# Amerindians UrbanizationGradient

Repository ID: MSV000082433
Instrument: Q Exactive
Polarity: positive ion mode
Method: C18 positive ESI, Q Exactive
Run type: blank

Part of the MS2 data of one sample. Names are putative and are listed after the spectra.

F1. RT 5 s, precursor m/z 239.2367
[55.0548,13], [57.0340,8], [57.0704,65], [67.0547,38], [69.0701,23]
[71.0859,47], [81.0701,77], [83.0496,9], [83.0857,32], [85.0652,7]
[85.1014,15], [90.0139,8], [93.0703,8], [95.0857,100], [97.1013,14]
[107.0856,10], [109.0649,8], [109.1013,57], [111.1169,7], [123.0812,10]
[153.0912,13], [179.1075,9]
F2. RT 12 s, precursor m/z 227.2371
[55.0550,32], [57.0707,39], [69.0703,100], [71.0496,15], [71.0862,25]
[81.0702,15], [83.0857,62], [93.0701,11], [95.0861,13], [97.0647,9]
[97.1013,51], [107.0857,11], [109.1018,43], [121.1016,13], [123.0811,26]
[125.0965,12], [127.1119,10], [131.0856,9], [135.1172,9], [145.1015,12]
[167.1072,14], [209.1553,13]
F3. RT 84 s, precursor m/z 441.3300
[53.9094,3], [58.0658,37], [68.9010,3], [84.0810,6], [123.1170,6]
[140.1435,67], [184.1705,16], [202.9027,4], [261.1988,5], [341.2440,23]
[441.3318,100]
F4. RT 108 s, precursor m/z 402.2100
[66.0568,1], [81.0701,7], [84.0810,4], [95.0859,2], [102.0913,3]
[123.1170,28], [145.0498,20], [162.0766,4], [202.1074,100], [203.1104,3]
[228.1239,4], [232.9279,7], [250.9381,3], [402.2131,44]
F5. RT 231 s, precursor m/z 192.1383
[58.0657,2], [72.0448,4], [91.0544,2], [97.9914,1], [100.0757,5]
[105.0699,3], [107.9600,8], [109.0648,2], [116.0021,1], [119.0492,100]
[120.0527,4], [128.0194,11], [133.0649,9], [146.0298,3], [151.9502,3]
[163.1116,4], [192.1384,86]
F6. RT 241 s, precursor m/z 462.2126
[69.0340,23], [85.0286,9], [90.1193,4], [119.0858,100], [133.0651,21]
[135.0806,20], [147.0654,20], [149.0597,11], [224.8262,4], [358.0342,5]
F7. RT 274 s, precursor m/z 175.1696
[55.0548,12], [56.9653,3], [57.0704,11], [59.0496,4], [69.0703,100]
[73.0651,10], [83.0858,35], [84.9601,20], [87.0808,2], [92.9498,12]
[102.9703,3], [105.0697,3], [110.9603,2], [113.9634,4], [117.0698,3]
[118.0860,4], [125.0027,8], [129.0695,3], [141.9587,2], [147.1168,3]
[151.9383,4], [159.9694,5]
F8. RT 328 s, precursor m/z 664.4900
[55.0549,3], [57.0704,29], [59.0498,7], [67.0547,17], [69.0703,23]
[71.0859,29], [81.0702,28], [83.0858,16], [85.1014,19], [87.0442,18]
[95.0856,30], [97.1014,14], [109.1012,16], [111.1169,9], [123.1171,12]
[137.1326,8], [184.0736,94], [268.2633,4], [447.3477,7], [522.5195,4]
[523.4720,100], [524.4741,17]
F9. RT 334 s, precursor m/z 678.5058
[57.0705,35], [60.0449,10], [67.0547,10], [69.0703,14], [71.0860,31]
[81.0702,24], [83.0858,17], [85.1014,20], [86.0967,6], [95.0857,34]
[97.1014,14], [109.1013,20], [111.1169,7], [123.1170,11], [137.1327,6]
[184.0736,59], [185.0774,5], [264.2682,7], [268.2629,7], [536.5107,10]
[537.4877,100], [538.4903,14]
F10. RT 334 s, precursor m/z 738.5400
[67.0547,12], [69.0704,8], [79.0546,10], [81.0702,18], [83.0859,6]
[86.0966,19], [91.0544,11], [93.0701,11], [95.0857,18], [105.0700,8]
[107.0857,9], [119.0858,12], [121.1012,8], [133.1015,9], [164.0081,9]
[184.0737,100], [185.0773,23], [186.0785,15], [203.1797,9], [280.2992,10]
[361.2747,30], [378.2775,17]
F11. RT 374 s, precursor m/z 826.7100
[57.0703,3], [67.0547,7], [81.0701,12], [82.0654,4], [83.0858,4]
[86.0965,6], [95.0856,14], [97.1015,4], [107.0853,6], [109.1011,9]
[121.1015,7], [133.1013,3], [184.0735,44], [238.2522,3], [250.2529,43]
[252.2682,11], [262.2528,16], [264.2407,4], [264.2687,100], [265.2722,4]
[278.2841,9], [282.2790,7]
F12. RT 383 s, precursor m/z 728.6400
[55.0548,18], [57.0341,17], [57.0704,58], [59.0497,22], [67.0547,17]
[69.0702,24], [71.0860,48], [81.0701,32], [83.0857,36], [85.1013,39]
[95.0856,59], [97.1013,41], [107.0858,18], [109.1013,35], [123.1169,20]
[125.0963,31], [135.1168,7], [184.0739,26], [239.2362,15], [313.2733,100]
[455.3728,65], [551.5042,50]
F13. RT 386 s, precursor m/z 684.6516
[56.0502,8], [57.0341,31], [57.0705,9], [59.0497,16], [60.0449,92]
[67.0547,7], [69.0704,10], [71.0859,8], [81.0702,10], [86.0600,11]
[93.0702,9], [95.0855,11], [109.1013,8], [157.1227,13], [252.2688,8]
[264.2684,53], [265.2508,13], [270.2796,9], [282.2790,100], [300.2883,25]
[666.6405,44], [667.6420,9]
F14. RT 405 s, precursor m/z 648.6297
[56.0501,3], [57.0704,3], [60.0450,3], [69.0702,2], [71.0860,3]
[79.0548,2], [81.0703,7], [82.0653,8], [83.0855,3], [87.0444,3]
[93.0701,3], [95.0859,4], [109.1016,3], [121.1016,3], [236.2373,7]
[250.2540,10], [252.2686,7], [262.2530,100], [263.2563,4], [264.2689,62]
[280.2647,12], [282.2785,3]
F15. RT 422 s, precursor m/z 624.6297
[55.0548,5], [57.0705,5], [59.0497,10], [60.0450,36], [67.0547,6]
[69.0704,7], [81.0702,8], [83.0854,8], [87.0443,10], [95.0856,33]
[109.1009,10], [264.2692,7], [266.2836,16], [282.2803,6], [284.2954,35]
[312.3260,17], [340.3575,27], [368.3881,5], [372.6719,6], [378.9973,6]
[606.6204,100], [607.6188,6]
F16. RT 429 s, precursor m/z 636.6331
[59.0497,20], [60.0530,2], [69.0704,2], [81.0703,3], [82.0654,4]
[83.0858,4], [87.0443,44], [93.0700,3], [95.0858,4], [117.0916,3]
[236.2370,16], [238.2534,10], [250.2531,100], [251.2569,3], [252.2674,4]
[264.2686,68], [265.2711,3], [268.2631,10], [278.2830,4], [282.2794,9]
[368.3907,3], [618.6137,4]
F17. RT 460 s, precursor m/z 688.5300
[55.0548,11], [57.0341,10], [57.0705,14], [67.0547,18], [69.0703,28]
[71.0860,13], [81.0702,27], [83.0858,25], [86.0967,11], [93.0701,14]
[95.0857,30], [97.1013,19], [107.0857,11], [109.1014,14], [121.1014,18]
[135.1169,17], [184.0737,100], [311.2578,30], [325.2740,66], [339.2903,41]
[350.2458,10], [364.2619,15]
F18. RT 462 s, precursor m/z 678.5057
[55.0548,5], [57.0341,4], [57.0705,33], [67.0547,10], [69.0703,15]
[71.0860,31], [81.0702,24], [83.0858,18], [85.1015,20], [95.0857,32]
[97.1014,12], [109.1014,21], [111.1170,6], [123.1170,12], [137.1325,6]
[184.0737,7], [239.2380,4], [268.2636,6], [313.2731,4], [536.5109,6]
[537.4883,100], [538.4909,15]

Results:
F1 (239.2367): Level 3: related to the [M+H-H2O]+ ion of stearic acid, CCCCCCCCCCCCCCCCCC(=O)O, with -C2H4 (-28.0313 Da). That gives C16H31O+. The scaffold is a hypothesis.
Fragment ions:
55.0548 = C4H7+
57.0340 = C3H5O+
57.0704 = C4H9+
67.0547 = C5H7+
69.0701 = C5H9+
71.0859 = C5H11+
81.0701 = C6H9+
83.0857 = C6H11+
85.0652 = C5H9O+
85.1014 = C6H13+
93.0703 = C7H9+
95.0857 = C7H11+
97.1013 = C7H13+
109.1013 = C8H13+
111.1169 = C8H15+
F2 (227.2371): Likely formula C15H30O ([M+H]+, ion C15H31O+).
Fragment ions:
55.0550 = C4H7+
57.0707 = C4H9+
69.0703 = C5H9+
71.0496 = C4H7O+
71.0862 = C5H11+
81.0702 = C6H9+
83.0857 = C6H11+
95.0861 = C7H11+
97.1013 = C7H13+
109.1018 = C8H13+
127.1119 = C8H15O+
F3 (441.3300): Likely formula C24H44N2O5 ([M+H]+, ion C24H45N2O5+).
Fragment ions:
58.0658 = C3H8N+
84.0810 = C5H10N+
123.1170 = C9H15+
140.1435 = C9H18N+
184.1705 = C11H22NO+
341.2440 = C18H33N2O4+
441.3318 = C24H45N2O5+ precursor
F4 (402.2100): Likely formula C19H31NO8 ([M+H]+, ion C19H32NO8+). Class: Carboxylic acids and derivatives.
Structure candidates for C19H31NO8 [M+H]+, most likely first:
CC1(C)CC(OC(=O)CCC(=O)O)CC(C)(C)N1CCOC(=O)CCC(=O)O (in silico), p=0.22
none of these, p=0.78
Fragment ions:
81.0701 = C6H9+
84.0810 = C5H10N+
123.1170 = C9H15+
145.0498 = C6H9O4+
202.1074 = C9H16NO4+
402.2131 = C19H32NO8+ precursor
F5 (192.1383): The ion is C12H18NO+. Class: Benzene and substituted derivatives.
Fragment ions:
100.0757 = C5H10NO+ (C7H8 lost)
119.0492 = C8H7O+ (C4H11N lost)
133.0649 = C9H9O+ (C3H9N lost)
192.1384 = C12H18NO+ precursor
F6 (462.2126): Likely formula C24H28O8 ([M+NH4]+, ion C24H32NO8+).
Fragment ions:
69.0340 = C4H5O+
85.0286 = C4H5O2+
119.0858 = C9H11+
133.0651 = C9H9O+
135.0806 = C9H11O+
147.0654 = C6H11O4+
149.0597 = C9H9O2+
F7 (175.1696): Likely formula C10H22O2 ([M+H]+, ion C10H23O2+).
Fragment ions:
55.0548 = C4H7+
57.0704 = C4H9+
69.0703 = C5H9+
73.0651 = C4H9O+
83.0858 = C6H11+ (C4H12O2 lost)
F8 (664.4900): The ion is C35H71NO8P+. Class: Glycerophospholipids.
Fragment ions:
57.0704 = C4H9+
59.0498 = C3H7O+
67.0547 = C5H7+
69.0703 = C5H9+
71.0859 = C5H11+
81.0702 = C6H9+
83.0858 = C6H11+
85.1014 = C6H13+
87.0442 = C4H7O2+
95.0856 = C7H11+
97.1014 = C7H13+
109.1012 = C8H13+
111.1169 = C8H15+
123.1171 = C9H15+
137.1326 = C10H17+
184.0736 = C5H15NO4P+
523.4720 = C33H63O4+
F9 (678.5058): The ion is C36H73NO8P+. Class: Glycerophospholipids.
Fragment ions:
57.0705 = C4H9+
60.0449 = C2H6NO+
67.0547 = C5H7+
69.0703 = C5H9+
71.0860 = C5H11+
81.0702 = C6H9+
83.0858 = C6H11+
85.1014 = C6H13+
86.0967 = C5H12N+
95.0857 = C7H11+
97.1014 = C7H13+
109.1013 = C8H13+
111.1169 = C8H15+
123.1170 = C9H15+
137.1327 = C10H17+
184.0736 = C5H15NO4P+
264.2682 = C18H34N+
268.2629 = C17H34NO+
537.4877 = C34H65O4+
F10 (738.5400): [M+H]+ of PC O-34:5, C42H76NO7P (rule-based lipid annotation).
Fragment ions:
67.0547 = C5H7+
69.0704 = C5H9+
79.0546 = C6H7+
81.0702 = C6H9+
83.0859 = C6H11+
86.0966 = C5H12N+
91.0544 = C7H7+
93.0701 = C7H9+
95.0857 = C7H11+
105.0700 = C8H9+
107.0857 = C8H11+
119.0858 = C9H11+
121.1012 = C9H13+
133.1015 = C10H13+
184.0737 = C5H15NO4P+
203.1797 = C15H23+
280.2992 = C19H38N+
361.2747 = C23H37O3+
378.2775 = C19H41NO4P+
F11 (826.7100): HexCer 43:1;O2, C49H95NO8, [M+H]+; hexosylceramide by its class-specific fragments. Only the total of carbons and double bonds is known.
Fragment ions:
67.0547 = C5H7+
81.0701 = C6H9+
95.0856 = C7H11+
107.0853 = C8H11+
109.1011 = C8H13+
121.1015 = C9H13+
250.2529 = C17H32N+
252.2682 = C17H34N+
262.2528 = C18H32N+
264.2687 = C18H34N+
278.2841 = C19H36N+
282.2790 = C18H36NO+
F12 (728.6400): The ion is C43H86NO7+. Class: Glycerolipids.
Fragment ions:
55.0548 = C4H7+
57.0341 = C3H5O+
57.0704 = C4H9+
59.0497 = C3H7O+
67.0547 = C5H7+
69.0702 = C5H9+
71.0860 = C5H11+
81.0701 = C6H9+
83.0857 = C6H11+
85.1013 = C6H13+
95.0856 = C7H11+
97.1013 = C7H13+
107.0858 = C8H11+
109.1013 = C8H13+
123.1169 = C9H15+
125.0963 = C8H13O+
135.1168 = C10H15+
184.0739 = C9H12O4+•
313.2733 = C19H37O3+
455.3728 = C27H51O5+
551.5042 = C35H67O4+
F13 (684.6516): Likely formula C42H85NO5 ([M+H]+, ion C42H86NO5+). Class: Sphingolipids.
Fragment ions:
56.0502 = C3H6N+
57.0341 = C3H5O+
57.0705 = C4H9+
59.0497 = C3H7O+
60.0449 = C2H6NO+
67.0547 = C5H7+
69.0704 = C5H9+
71.0859 = C5H11+
81.0702 = C6H9+
86.0600 = C4H8NO+
93.0702 = C7H9+
95.0855 = C7H11+
109.1013 = C8H13+
157.1227 = C9H17O2+
252.2688 = C17H34N+
264.2684 = C18H34N+
270.2796 = C17H36NO+
282.2790 = C18H36NO+
666.6405 = C42H84NO4+ (H2O lost)
F14 (648.6297): Lipid: Cer 42:2;O2 (C42H81NO3, [M+H]+).
Fragment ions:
81.0703 = C6H9+
82.0653 = C5H8N+
236.2373 = C16H30N+
250.2540 = C17H32N+
252.2686 = C17H34N+
262.2530 = C18H32N+
264.2689 = C18H34N+
280.2647 = C18H34NO+
F15 (624.6297): [M+H]+ of C40H81NO3. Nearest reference: Cer 40:0;O2; the fit is partial. Sum composition; the individual chains are not resolved. (ceramide).
Fragment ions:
95.0856 = C7H11+
109.1009 = C8H13+
266.2836 = C18H36N+
284.2954 = C18H38NO+
312.3260 = C20H42NO+
340.3575 = C22H46NO+
368.3881 = C24H50NO+
606.6204 = C40H80NO2+ (H2O lost)
F16 (636.6331): Likely formula C41H81NO3 ([M+H]+, ion C41H82NO3+). Class: Sphingolipids.
Fragment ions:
59.0497 = C3H7O+
87.0443 = C4H7O2+
236.2370 = C16H30N+
238.2534 = C16H32N+
250.2531 = C17H32N+
264.2686 = C18H34N+
268.2631 = C17H34NO+
282.2794 = C18H36NO+
F17 (688.5300): The ion is C38H75NO7P+. Class: Glycerophospholipids.
Fragment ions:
55.0548 = C4H7+
57.0341 = C3H5O+
57.0705 = C4H9+
67.0547 = C5H7+
69.0703 = C5H9+
71.0860 = C5H11+
81.0702 = C6H9+
83.0858 = C6H11+
86.0967 = C5H12N+
93.0701 = C7H9+
95.0857 = C7H11+
97.1013 = C7H13+
107.0857 = C8H11+
109.1014 = C8H13+
121.1014 = C9H13+
135.1169 = C10H15+
184.0737 = C5H15NO4P+
311.2578 = C19H35O3+
325.2740 = C20H37O3+
339.2903 = C21H39O3+
350.2458 = C17H37NO4P+
364.2619 = C18H39NO4P+
F18 (678.5057): The ion is C36H73NO8P+. Class: Glycerophospholipids.
Fragment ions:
55.0548 = C4H7+
57.0705 = C4H9+
67.0547 = C5H7+
69.0703 = C5H9+
71.0860 = C5H11+
81.0702 = C6H9+
83.0858 = C6H11+
85.1015 = C6H13+
95.0857 = C7H11+
97.1014 = C7H13+
109.1014 = C8H13+
111.1170 = C8H15+
123.1170 = C9H15+
137.1325 = C10H17+
184.0737 = C5H15NO4P+
239.2380 = C16H31O+
268.2636 = C17H34NO+
313.2731 = C19H37O3+
537.4883 = C34H65O4+
